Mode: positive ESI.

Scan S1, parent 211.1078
211.1075, 8 C10H15N2O3+ precursor
194.1289, 4
194.0815, 15 C10H12NO3+ (NH3 lost)
193.0977, 9 C10H13N2O2+ (H2O lost)
176.0707, 30 C10H10NO2+ (H2O + NH3 lost)
168.1020, 27 C9H14NO2+ (HNCO lost)
151.0947, 11
150.0914, 100 C9H12NO+ (CH3NO2 lost)
149.0599, 6 C9H9O2+ (CH6N2O lost)
106.0652, 7 C7H8N+ (C3H7NO3 lost)
101.0597, 8 C5H9O2+ (C5H6N2O lost)
99.0805, 8 C6H11O+ (C4H4N2O2 lost)
88.0757, 5 C4H10NO+ (C6H5NO2 lost)
55.0547, 5 C4H7+ (C6H8N2O3 lost)
What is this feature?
Ion formula C10H15N2O3+; adduct and structure open. Retention time: 2.1 min.

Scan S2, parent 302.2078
236.9270, 3
210.8795, 2
186.0925, 4
172.1160, 4
171.1128, 31 C8H15N2O2+ (C6H13NO2 lost)
144.1211, 12
144.1024, 3
143.1180, 100 C7H15N2O+ (C7H13NO3 lost)
132.1022, 8 C6H14NO2+ (C8H14N2O2 lost)
102.0916, 3
100.0759, 3
86.0964, 13 C5H12N+
84.0810, 3
72.0810, 65 C4H10N+
What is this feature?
C14H28N3O4+; most likely C14H27N3O4 as [M+H]+. No structure assigned. Retention time: 2.1 min.
Structure candidates for C14H27N3O4 [M+H]+, most likely first: Ala-Val-Ile, CCC(C)C(NC(=O)C(NC(=O)C(C)N)C(C)C)C(=O)O: 17%; Ala-Val-Leu, CC(C)CC(NC(=O)C(NC(=O)C(C)N)C(C)C)C(=O)O: 12%; other: 71%

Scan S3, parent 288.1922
220.9343, 7
180.9947, 8
171.1128, 5 C8H15N2O2+ (C5H11NO2 lost)
157.0970, 20 C7H13N2O2+ (C6H13NO2 lost)
143.1180, 21 C7H15N2O+ (C6H11NO3 lost)
132.1021, 15 C6H14NO2+ (C7H12N2O2 lost)
130.1058, 7
130.0866, 7 C6H12NO2+ (C7H14N2O2 lost)
129.1024, 100 C6H13N2O+ (C7H13NO3 lost)
107.0491, 5 C7H7O+ (C6H19N3O3 lost)
90.9766, 22
86.0964, 33 C5H12N+
84.0809, 5 C5H10N+
72.0810, 26 C4H10N+
Best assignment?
C13H26N3O4+; most likely C13H25N3O4 as [M+H]+. No structure assigned. Retention time: 2.1 min.
Structure candidates for C13H25N3O4 [M+H]+, most likely first: Gly-Val-Leu, CC(C)CC(NC(=O)C(NC(=O)CN)C(C)C)C(=O)O: 32%; Gly-Val-Ile, CCC(C)C(NC(=O)C(NC(=O)CN)C(C)C)C(=O)O: 7%; other: 61%

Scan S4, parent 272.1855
272.1854, 100 C14H26NO4+ precursor
248.9005, 4
227.1391, 4
201.1234, 4
192.9112, 4
140.1436, 9 C9H18N+ (C5H8O4 lost)
123.1169, 13 C9H15+ (C5H11NO4 lost)
115.0390, 6 C5H7O3+ (C9H19NO lost)
90.9765, 5
86.0965, 5 C5H12N+ (C9H14O4 lost)
84.0808, 12 C5H10N+ (C9H16O4 lost)
81.0699, 6 C6H9+ (C8H17NO4 lost)
70.0653, 4 C4H8N+
58.0656, 84 C3H8N+
What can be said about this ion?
C14H26NO4+; most likely C14H25NO4 as [M+H]+. No structure assigned. Class: Fatty Acyls. Retention time: 2.2 min.
Structure candidates for C14H25NO4 [M+H]+, most likely first: COC(=O)CCC(=O)OC1CC(C)(C)NC(C)(C)C1: 25%; CC1(C)CC(OC(=O)CCCC(=O)O)CC(C)(C)N1: 23%; CC(CC(=O)OC1CC(C)(C)NC(C)(C)C1)C(=O)O: 4%; other: 48%

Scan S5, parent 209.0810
209.0806, 6 C11H13O4+ precursor
191.0704, 18 C11H11O3+ (H2O lost)
164.0788, 3
163.0753, 24 C10H11O2+ (CH2O2 lost)
162.0548, 6
150.0631, 12
149.0598, 100 C9H9O2+ (C2H4O2 lost)
147.0441, 4 C9H7O2+ (C2H6O2 lost)
135.0805, 4
123.0442, 18 C7H7O2+ (C4H6O2 lost)
121.0649, 3
107.0492, 3
84.9598, 2
59.0495, 4 C3H7O+ (C8H6O3 lost)
Which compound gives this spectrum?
Ion formula C11H13O4+; adduct and structure open. Retention time: 2.2 min.

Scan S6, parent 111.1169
98.0074, 3
97.0095, 5
89.0019, 5
88.0231, 3
88.0042, 11
87.0041, 7
83.0856, 3
79.0180, 3
70.9421, 6
70.0734, 5
69.0701, 100 C5H9+ (C3H6 lost)
67.0545, 3
56.9652, 3
55.0547, 22 C4H7+ (C4H8 lost)
Identity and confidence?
Ion formula C8H15+; adduct and structure open. Retention time: 2.2 min.

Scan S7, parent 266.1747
266.1748, 100 C15H24NO3+ precursor
225.0439, 3
214.1781, 3
204.1383, 11 C13H18NO+ (C2H6O2 lost)
193.8787, 2
172.0558, 2
100.8696, 3
91.8881, 5
86.0965, 2 C5H12N+ (C10H12O3 lost)
84.0808, 3 C5H10N+ (C10H14O3 lost)
72.0809, 2 C4H10N+ (C11H14O3 lost)
Annotation?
C15H24NO3+; most likely C15H23NO3 as [M+H]+. No structure assigned. Retention time: 2.3 min.
Structure candidates for C15H23NO3 [M+H]+, most likely first: oxprenolol, C=CCOc1ccccc1OCC(O)CNC(C)C: 35%; CCCCNCC1COc2cccc(OCC)c2O1: 4%; other: 61%

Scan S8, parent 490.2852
327.2016, 32 C14H31O8+ (C6H13NO4 lost)
321.1279, 7
195.1224, 8 C8H19O5+
177.1126, 15 C8H17O4+
173.0810, 10 C8H13O4+
155.0710, 7 C8H11O3+
147.0649, 8 C6H11O4+
133.0861, 73 C6H13O3+
129.0545, 9 C6H9O3+
111.0442, 11 C6H7O2+
89.0597, 100 C4H9O2+
87.0441, 15 C4H7O2+
83.0492, 7 C5H7O+
69.0337, 18 C4H5O+
Identity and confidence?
C20H44NO12+; most likely C20H40O12 as [M+NH4]+. No structure assigned. Class: Organooxygen compounds. Retention time: 2.3 min.

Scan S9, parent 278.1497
278.1497, 100 C14H20N3O3+ precursor
261.1425, 6
260.1392, 30 C14H18N3O2+ (H2O lost)
217.0970, 4 C12H13N2O2+ (C2H7NO lost)
149.0233, 3 C8H5O3+ (C6H15N3 lost)
146.0926, 4 C5H12N3O2+ (C9H8O lost)
133.0650, 3 C9H9O+ (C5H11N3O2 lost)
132.0807, 3 C9H10N+ (C5H10N2O3 lost)
131.0606, 9 C8H7N2+ (C6H13NO3 lost)
115.0755, 4 C6H11O2+ (C8H9N3O lost)
106.0652, 25 C7H8N+ (C7H12N2O3 lost)
105.0700, 6 C8H9+ (C6H11N3O3 lost)
97.0647, 4 C6H9O+ (C8H11N3O2 lost)
87.0441, 6 C4H7O2+ (C10H13N3O lost)
Best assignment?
Tentative composition C14H20N3O3+. Retention time: 2.3 min.

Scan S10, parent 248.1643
248.1643, 100 C15H22NO2+ precursor
232.1329, 4 C14H18NO2+ (CH4 lost)
224.9274, 1
149.1155, 4
148.1122, 30 C10H14N+ (C5H8O2 lost)
132.0811, 1 C9H10N+ (C6H12O2 lost)
124.0871, 4
118.0862, 3 C5H12NO2+ (C10H10 lost)
112.1120, 1
107.0491, 4 C7H7O+ (C8H15NO lost)
101.0597, 9 C5H9O2+ (C10H13N lost)
85.0649, 1
83.0492, 2 C5H7O+ (C10H15NO lost)
55.0547, 6 C4H7+ (C11H15NO2 lost)
Which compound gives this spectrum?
Ion formula C15H22NO2+; adduct and structure open. Retention time: 2.3 min.

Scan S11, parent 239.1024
239.1026, 7 C11H15N2O4+ precursor
225.0875, 16 C10H13N2O4+ (CH2 lost)
223.0790, 16
222.0760, 100 C11H12NO4+ (NH3 lost)
211.1441, 6
197.0924, 5 C9H13N2O3+ (C2H2O lost)
175.1232, 11
133.0859, 5
130.0502, 7 C5H8NO3+ (C6H7NO lost)
122.0238, 10 C6H4NO2+ (C5H11NO2 lost)
101.0597, 10 C5H9O2+ (C6H6N2O2 lost)
89.0596, 6 C4H9O2+ (C7H6N2O2 lost)
84.0808, 4 C5H10N+ (C6H5NO4 lost)
55.0547, 7 C4H7+ (C7H8N2O4 lost)
Best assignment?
Ion formula C11H15N2O4+; adduct and structure open. Retention time: 2.3 min.

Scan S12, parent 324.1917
324.1917, 14 C16H26N3O4+ precursor
307.1647, 26 C16H23N2O4+ (NH3 lost)
290.1580, 15
289.1545, 100 C16H21N2O3+ (H2O + NH3 lost)
198.1127, 13 C10H16NO3+ (C6H10N2O lost)
196.0972, 8 C10H14NO3+ (C6H12N2O lost)
182.1009, 8
181.0972, 91 C9H13N2O2+ (C7H13NO2 lost)
164.0704, 8 C9H10NO2+ (C7H16N2O2 lost)
156.1019, 9 C8H14NO2+ (C8H12N2O2 lost)
152.0706, 43 C8H10NO2+ (C8H16N2O2 lost)
150.0550, 26 C8H8NO2+ (C8H18N2O2 lost)
140.1070, 8 C8H14NO+ (C8H12N2O3 lost)
138.0917, 16 C8H12NO+ (C8H14N2O3 lost)
Which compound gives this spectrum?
Ion formula C16H26N3O4+; adduct and structure open. Retention time: 2.3 min.

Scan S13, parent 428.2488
412.2260, 9
411.2223, 54 C18H35O10+ (NH3 lost)
175.0966, 9 C8H15O4+
155.0702, 30 C8H11O3+
151.0966, 14 C6H15O4+
133.0861, 48 C6H13O3+
131.0705, 17 C6H11O3+
125.0599, 14 C7H9O2+
111.0441, 53 C6H7O2+
99.0441, 47 C5H7O2+
89.0597, 100 C4H9O2+
87.0441, 69 C4H7O2+
83.0492, 17 C5H7O+
69.0338, 28 C4H5O+
Which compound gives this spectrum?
C18H38NO10+; most likely C18H34O10 as [M+NH4]+. No structure assigned. Retention time: 2.4 min.

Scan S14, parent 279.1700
279.1703, 5 C15H23N2O3+ precursor
132.1021, 4 C6H14NO2+ (C9H9NO lost)
121.0843, 10
120.0809, 100 C8H10N+ (C7H13NO3 lost)
106.0652, 3
86.0965, 10 C5H12N+ (C10H11NO3 lost)
What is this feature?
Level 2: H-Phe-Leu-OH | C15H22N2O3 | [M+H]+ | CC(C)CC(NC(=O)C(N)Cc1ccccc1)C(=O)O Could also be Phenylalanylisoleucine (CCC(C)C(NC(=O)C(N)Cc1ccccc1)C(=O)O). Compound class: Carboxylic acids and derivatives. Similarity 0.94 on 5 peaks. Retention time: 2.4 min.

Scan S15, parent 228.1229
228.1230, 40 C11H18NO4+ precursor
210.1126, 23 C11H16NO3+ (H2O lost)
182.0815, 100 C9H12NO3+ (C2H6O lost)
169.1224, 46 C10H17O2+ (CHNO2 lost)
167.1069, 12 C10H15O2+ (CH3NO2 lost)
165.0548, 12 C9H9O3+ (C2H9NO lost)
164.0706, 55 C9H10NO2+ (C2H8O2 lost)
138.0919, 11 C8H12NO+ (C3H6O3 lost)
137.0600, 12 C8H9O2+ (C3H9NO2 lost)
136.0760, 27 C8H10NO+ (C3H8O3 lost)
123.0806, 98 C8H11O+ (C3H7NO3 lost)
122.0601, 10 C7H8NO+ (C4H10O3 lost)
105.0700, 17 C8H9+ (C3H9NO4 lost)
95.0855, 26 C7H11+ (C4H7NO4 lost)
Annotation?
Ion formula C11H18NO4+; adduct and structure open. Retention time: 2.4 min.

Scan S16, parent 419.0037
419.0035, 100 C12H19Cl3NaO8+ precursor
240.9817, 27
239.9886, 4
238.9847, 81 C6H10Cl2NaO4+ (C6H9ClO4 lost)
223.0155, 12
222.0220, 4
221.0186, 88 C6H11ClNaO5+ (C6H8Cl2O3 lost)
203.0084, 6 C6H9ClNaO4+
202.9867, 9
200.9897, 11
182.9789, 4
165.0127, 3
123.0023, 3
85.0284, 20 C4H5O2+
Annotation?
Level 3: C12H19Cl3O8 | [M+Na]+ | Sucralose or isomer | O(C1OC(CO)C(Cl)C(O)C1O)C1(CCl)OC(CCl)C(O)C1O. Class: Organic oxygen compounds / Organooxygen compounds. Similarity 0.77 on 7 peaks. Retention time: 2.4 min.

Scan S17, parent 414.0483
234.0293, 8 C6H14Cl2NO4+ (C6H9ClO4 lost)
216.0632, 10 C6H15ClNO5+ (C6H8Cl2O3 lost)
216.0188, 15 C6H12Cl2NO3+ (C6H11ClO5 lost)
200.9897, 33
198.9927, 100 C6H9Cl2O3+
182.9790, 11
181.0263, 8 C6H10ClO4+
180.9819, 26 C6H7Cl2O2+
163.0156, 17 C6H8ClO3+
162.0316, 10 C6H9ClNO2+
145.0052, 8 C6H6ClO2+
121.0052, 21 C4H6ClO2+
85.0285, 86 C4H5O2+
57.0339, 10 C3H5O+
What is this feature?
Ion formula C12H23Cl3NO8+; adduct and structure open. Retention time: 2.4 min.

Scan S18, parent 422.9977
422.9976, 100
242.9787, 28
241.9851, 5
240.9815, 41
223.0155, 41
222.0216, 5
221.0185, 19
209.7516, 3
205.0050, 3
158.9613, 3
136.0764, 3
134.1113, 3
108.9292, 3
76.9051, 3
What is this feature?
Unknown. Retention time: 2.4 min.

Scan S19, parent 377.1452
377.1454, 75 C17H21N4O6+ precursor
359.1339, 5 C17H19N4O5+ (H2O lost)
244.0915, 11
243.0874, 100 C12H11N4O2+ (C5H10O4 lost)
216.0763, 4 C11H10N3O2+ (C6H11NO4 lost)
172.0871, 5 C10H10N3+
99.0441, 10 C5H7O2+
91.8907, 3
91.8881, 5
81.0336, 3 C5H5O+
73.0286, 3 C3H5O2+
72.0811, 4
69.0338, 16 C4H5O+
57.0340, 7 C3H5O+
Annotation?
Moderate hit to Riboflavin, Cc1cc2nc3c(=O)[nH]c(=O)nc-3n(CC(O)C(O)C(O)CO)c2cc1C; C17H20N4O6 as [M+H]+. The formula is firmer than the structure. Belongs to Pteridines and derivatives. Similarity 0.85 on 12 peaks. Retention time: 2.4 min.

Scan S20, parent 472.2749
455.2483, 15 C20H39O11+ (NH3 lost)
177.1122, 6 C8H17O4+
155.0702, 21 C8H11O3+
151.0965, 5 C6H15O4+
133.0861, 44 C6H13O3+
131.0705, 8 C6H11O3+
125.0599, 10 C7H9O2+
111.0441, 31 C6H7O2+
99.0440, 41 C5H7O2+
89.0597, 100 C4H9O2+
87.0440, 48 C4H7O2+
83.0492, 15 C5H7O+
73.0286, 6 C3H5O2+
69.0337, 20 C4H5O+
What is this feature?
C20H42NO11+; most likely C20H38O11 as [M+NH4]+. No structure assigned. Retention time: 2.5 min.
Structure candidates for C20H38O11 [M+NH4]+, most likely first: OCCOCCOCCOCCOC1COC2C(OCCOCCOCCO)COC12 (in silico): 12%; OCCOCCOCCOCCOC=COC=COCCOCCOCCOCCO (in silico): 3%; other: 85%

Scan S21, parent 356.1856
356.1857, 93 C21H26NO4+ precursor
280.1093, 9
232.1177, 26
220.9343, 10
214.1074, 49 C10H16NO4+ (C11H10 lost)
196.0973, 9 C10H14NO3+ (C11H12O lost)
146.0812, 12 C6H12NO3+
126.0915, 11 C7H12NO+
90.9765, 27
88.0757, 35 C4H10NO+
86.0601, 24 C4H8NO+
72.0810, 100 C4H10N+
70.0654, 15 C4H8N+
58.0656, 34 C3H8N+
Best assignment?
Ion formula C21H26NO4+; adduct and structure open. Retention time: 2.5 min.

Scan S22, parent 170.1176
170.1175, 75 C9H16NO2+ precursor
148.9770, 21
140.1072, 37 C8H14NO+ (CH2O lost)
138.0916, 100 C8H12NO+ (CH4O lost)
125.0963, 40 C8H13O+ (CH3NO lost)
111.0805, 30 C7H11O+ (C2H5NO lost)
110.0965, 48 C7H12N+ (C2H4O2 lost)
110.0601, 46 C6H8NO+ (C3H8O lost)
107.0855, 32 C8H11+ (CH5NO2 lost)
100.1120, 74 C6H14N+ (C3H2O2 lost)
97.1012, 20 C7H13+ (C2H3NO2 lost)
95.0855, 40 C7H11+ (C2H5NO2 lost)
93.0698, 24 C7H9+ (C2H7NO2 lost)
83.0856, 35 C6H11+ (C3H5NO2 lost)
Annotation?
Ion formula C9H16NO2+; adduct and structure open. Possibly formed in the source. Retention time: 2.5 min.

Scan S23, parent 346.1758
346.1759, 100 C18H24N3O4+ precursor
300.1706, 4 C17H22N3O2+ (CH2O2 lost)
215.1393, 12 C10H19N2O3+ (C8H5NO lost)
212.1037, 18 C9H14N3O3+ (C9H10O lost)
211.0953, 44 C9H13N3O3+•
188.1475, 4
187.1443, 37 C9H19N2O2+ (C9H5NO2 lost)
166.0975, 6 C8H12N3O+ (C10H12O3 lost)
165.0896, 6 C8H11N3O+•
143.1180, 4 C7H15N2O+
142.1228, 3 C8H16NO+
101.0709, 5 C4H9N2O+
86.0964, 17 C5H12N+
74.0602, 4 C3H8NO+
Identity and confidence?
Tentative composition C18H24N3O4+. Retention time: 2.5 min.

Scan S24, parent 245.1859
245.1859, 9 C12H25N2O3+ precursor
193.1227, 46
152.0707, 35
147.1167, 25 C11H15+ (CH10N2O3 lost)
146.1177, 70 C7H16NO2+ (C5H9NO lost)
134.0603, 7 C8H8NO+ (C4H17NO2 lost)
133.1015, 17 C10H13+ (C2H12N2O3 lost)
124.0872, 12
121.1015, 8 C9H13+ (C3H12N2O3 lost)
96.0807, 11 C6H10N+ (C6H15NO3 lost)
94.0651, 28 C6H8N+ (C6H17NO3 lost)
86.0965, 18 C5H12N+ (C7H13NO3 lost)
72.0810, 100 C4H10N+ (C8H15NO3 lost)
55.0547, 6 C4H7+ (C8H18N2O3 lost)
Which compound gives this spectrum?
C12H25N2O3+; most likely C12H24N2O3 as [M+H]+. No structure assigned. Retention time: 2.6 min.
Structure candidates for C12H24N2O3 [M+H]+, most likely first: COC(=O)C(CC(C)C)NC(=O)C(N)C(C)C: 17%; other: 83%

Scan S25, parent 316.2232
245.1856, 3
186.1321, 3
185.1287, 26 C9H17N2O2+ (C6H13NO2 lost)
158.1367, 9
157.1335, 85 C8H17N2O+ (C7H13NO3 lost)
132.1021, 9 C6H14NO2+ (C9H16N2O2 lost)
87.0998, 5
86.0964, 100 C5H12N+
Identity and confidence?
C15H30N3O4+; most likely C15H29N3O4 as [M+H]+. No structure assigned. Retention time: 2.6 min.
Structure candidates for C15H29N3O4 [M+H]+, most likely first: Ala-Ile-Ile, CCC(C)C(NC(=O)C(NC(=O)C(C)N)C(C)CC)C(=O)O: 8%; Ala-Ile-Leu, CCC(C)C(NC(=O)C(C)N)C(=O)NC(CC(C)C)C(=O)O: 6%; Ala-Leu-Ile, CCC(C)C(NC(=O)C(CC(C)C)NC(=O)C(C)N)C(=O)O: 5%; Ala-Leu-Leu, CC(C)CC(NC(=O)C(CC(C)C)NC(=O)C(C)N)C(=O)O: 3%; other: 78%

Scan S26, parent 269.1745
269.1742, 100 C15H25O4+ precursor
251.1639, 8 C15H23O3+ (H2O lost)
233.1532, 10 C15H21O2+ (2 H2O lost)
197.1175, 23 C11H17O3+ (C4H8O lost)
193.1226, 6 C12H17O2+ (C3H8O2 lost)
179.1067, 21 C11H15O2+ (C4H10O2 lost)
170.0964, 6
135.0805, 12 C9H11O+ (C6H14O3 lost)
133.1013, 10 C10H13+ (C5H12O4 lost)
109.1012, 11 C8H13+ (C7H12O4 lost)
107.0857, 7 C8H11+ (C7H14O4 lost)
95.0855, 8 C7H11+ (C8H14O4 lost)
93.0699, 9 C7H9+ (C8H16O4 lost)
81.0699, 12 C6H9+ (C9H16O4 lost)
What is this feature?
Ion formula C15H25O4+; adduct and structure open. Retention time: 2.6 min.

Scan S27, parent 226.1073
226.1069, 8 C11H16NO4+ precursor
198.1127, 21 C10H16NO3+ (CO lost)
194.1178, 20
186.1127, 7
181.1054, 11
180.1019, 100 C10H14NO2+ (CH2O2 lost)
163.1115, 6
152.1070, 16 C9H14NO+ (C2H2O3 lost)
138.1280, 6 C9H16N+ (C2O4 lost)
134.0966, 14 C9H12N+ (C2H4O4 lost)
126.0915, 6 C7H12NO+ (C4H4O3 lost)
124.1122, 6 C8H14N+ (C3H2O4 lost)
121.1013, 23 C9H13+ (C2H3NO4 lost)
90.9766, 21
Annotation?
C11H16NO4+; most likely C11H15NO4 as [M+H]+. No structure assigned. Retention time: 2.6 min.

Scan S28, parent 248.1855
213.1486, 5 C12H21O3+ (H2O + NH3 lost)
196.1415, 3
195.1383, 17 C12H19O2+ (2 H2O + NH3 lost)
178.1308, 2
177.1275, 13 C12H17O+ (H9NO3 lost)
149.1326, 6 C11H17+ (CH9NO4 lost)
139.0756, 2
136.1204, 12
135.1170, 100 C10H15+ (C2H11NO4 lost)
133.1014, 8 C10H13+ (C2H13NO4 lost)
125.0599, 3
124.0871, 2
93.0698, 2
79.0543, 2
Identity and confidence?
C12H26NO4+; most likely C12H22O4 as [M+NH4]+. No structure assigned. Retention time: 2.6 min.

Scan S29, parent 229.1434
211.1329, 37 C12H19O3+ (H2O lost)
194.1179, 18
193.1227, 43 C12H17O2+ (2 H2O lost)
177.1276, 11
175.1118, 12 C12H15O+ (3 H2O lost)
155.0703, 22 C8H11O3+ (C4H10O lost)
151.1118, 71 C10H15O+ (C2H6O3 lost)
147.1169, 20 C11H15+ (CH6O4 lost)
135.1170, 79 C10H15+ (C2H6O4 lost)
134.1046, 15
133.1013, 100 C10H13+ (C2H8O4 lost)
126.0915, 10
105.0700, 10 C8H9+ (C4H12O4 lost)
93.0699, 13 C7H9+ (C5H12O4 lost)
What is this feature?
C12H21O4+; most likely C12H20O4 as [M+H]+. No structure assigned. Retention time: 2.6 min.
Structure candidates for C12H20O4 [M+H]+, most likely first: 11-hydroxy-9,10-dihydrojasmonic acid, CC(O)CCCC1C(=O)CCC1CC(=O)O: 9%; 12-hydroxy-9,10-dihydrojasmonic acid, O=C(O)CC1CCC(=O)C1CCCCCO: 6%; CCC(O)CCC1C(=O)CCC1CC(=O)O (in silico): 3%; other: 82%

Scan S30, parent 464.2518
464.2514, 100 C25H35N3NaO4+ precursor
391.8364, 5
202.8613, 5
159.9239, 4
136.0758, 10 C8H10NO+
120.0811, 5 C8H10N+
104.9796, 4
100.0302, 5
91.8894, 7
86.0965, 10 C5H12N+
82.0304, 4
72.0810, 9 C4H10N+
64.9373, 5
What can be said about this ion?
C25H35N3NaO4+; most likely C25H35N3O4 as [M+Na]+. No structure assigned. Class: Phenols. Another ion of the same compound would help confirm this. Retention time: 2.6 min.

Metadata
Sample origin: Homo sapiens
Mass spectrometer: Q Exactive
Material: stool
Method: positive mode, Q Exactive
Clinical group: schizophrenia
Project: Schizophrenia and aging study
Keywords: Metabolomics, Stool, LC/MS
MassIVE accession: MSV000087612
